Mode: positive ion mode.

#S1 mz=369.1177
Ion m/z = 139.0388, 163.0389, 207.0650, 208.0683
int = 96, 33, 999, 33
ann = C7H7O3+, -, C11H11O4+, -
ID: Tentative composition C17H21O9+. CE 27.5.

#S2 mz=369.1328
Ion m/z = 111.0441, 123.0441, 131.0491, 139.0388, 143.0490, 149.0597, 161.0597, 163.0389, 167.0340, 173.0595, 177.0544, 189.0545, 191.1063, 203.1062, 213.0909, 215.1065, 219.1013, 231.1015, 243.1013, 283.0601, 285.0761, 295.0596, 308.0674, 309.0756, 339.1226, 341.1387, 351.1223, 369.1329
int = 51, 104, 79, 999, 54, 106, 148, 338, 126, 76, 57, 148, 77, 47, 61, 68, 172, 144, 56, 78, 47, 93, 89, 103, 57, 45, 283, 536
ann = C6H7O2+, C7H7O2+, C9H7O+, C7H7O3+, C10H7O+, C9H9O2+, C10H9O2+, C9H7O3+, C8H7O4+, C11H9O2+, C10H9O3+, C11H9O3+, C12H15O2+, C13H15O2+, C14H13O2+, C14H15O2+, C13H15O3+, C14H15O3+, C15H15O3+, C16H11O5+ (loss of C5H10O), C16H13O5+ (loss of C5H8O), C17H11O5+ (loss of C4H10O), -, C18H13O5+ (loss of C3H8O), C20H19O5+ (loss of CH2O), C20H21O5+ (loss of CO), C21H19O5+ (loss of H2O), C21H21O6+ precursor
ID: Ion formula C21H21O6+; adduct and structure open. CE 27.5.

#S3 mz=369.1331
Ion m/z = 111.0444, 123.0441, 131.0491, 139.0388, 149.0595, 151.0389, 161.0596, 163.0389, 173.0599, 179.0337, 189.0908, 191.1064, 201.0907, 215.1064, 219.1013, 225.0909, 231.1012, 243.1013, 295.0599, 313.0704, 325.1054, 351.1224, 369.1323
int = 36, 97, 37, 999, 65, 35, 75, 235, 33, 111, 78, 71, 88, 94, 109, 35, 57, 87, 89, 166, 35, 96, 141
ann = -, C7H7O2+, -, C7H7O3+, C9H9O2+, -, C10H9O2+, C9H7O3+, -, C9H7O4+, C12H13O2+, C12H15O2+, C13H13O2+, C14H15O2+, C13H15O3+, -, C14H15O3+, C15H15O3+, C17H11O5+ (loss of C4H10O), C17H13O6+ (loss of C4H8), -, C21H19O5+ (loss of H2O), C21H21O6+ precursor
ID: Ion formula C21H21O6+; adduct and structure open. CE 27.5.

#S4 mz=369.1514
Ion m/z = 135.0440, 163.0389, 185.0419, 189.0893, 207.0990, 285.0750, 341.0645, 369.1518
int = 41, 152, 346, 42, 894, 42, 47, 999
ann = C8H7O2+, C9H7O3+, C6H10NaO5+, C10H14NaO2+, C10H16NaO3+, -, -, C16H26NaO8+ precursor
ID: C16H26NaO8+; most likely C16H26O8 as [M+Na]+. No structure assigned. CE 27.5.

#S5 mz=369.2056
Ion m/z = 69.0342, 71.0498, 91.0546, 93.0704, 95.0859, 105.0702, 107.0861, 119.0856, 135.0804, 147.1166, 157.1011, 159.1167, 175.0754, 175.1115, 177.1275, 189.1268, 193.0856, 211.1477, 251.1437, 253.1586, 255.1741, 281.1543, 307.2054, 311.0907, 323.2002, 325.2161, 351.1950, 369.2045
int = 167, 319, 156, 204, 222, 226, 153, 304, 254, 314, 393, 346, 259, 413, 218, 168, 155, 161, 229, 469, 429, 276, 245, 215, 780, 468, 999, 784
ann = C4H5O+, C4H7O+, C7H7+, C7H9+, C7H11+, C8H9+, C8H11+, C9H11+, C9H11O+, C11H15+, C12H13+, C12H15+, C11H11O2+, C12H15O+, C12H17O+, C13H17O+, C11H13O3+, C16H19+, C18H19O+, C18H21O+, C18H23O+, C19H21O2+ (loss of C4H8O2), C22H27O+ (loss of CH2O3), -, C22H27O2+ (loss of CH2O2), C22H29O2+ (loss of CO2), C23H27O3+ (loss of H2O), C23H29O4+ precursor
ID: Ion formula C23H29O4+; adduct and structure open. CE 27.5.

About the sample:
Study organism: Hypericum longistylum
MS platform: Q Exactive
Title: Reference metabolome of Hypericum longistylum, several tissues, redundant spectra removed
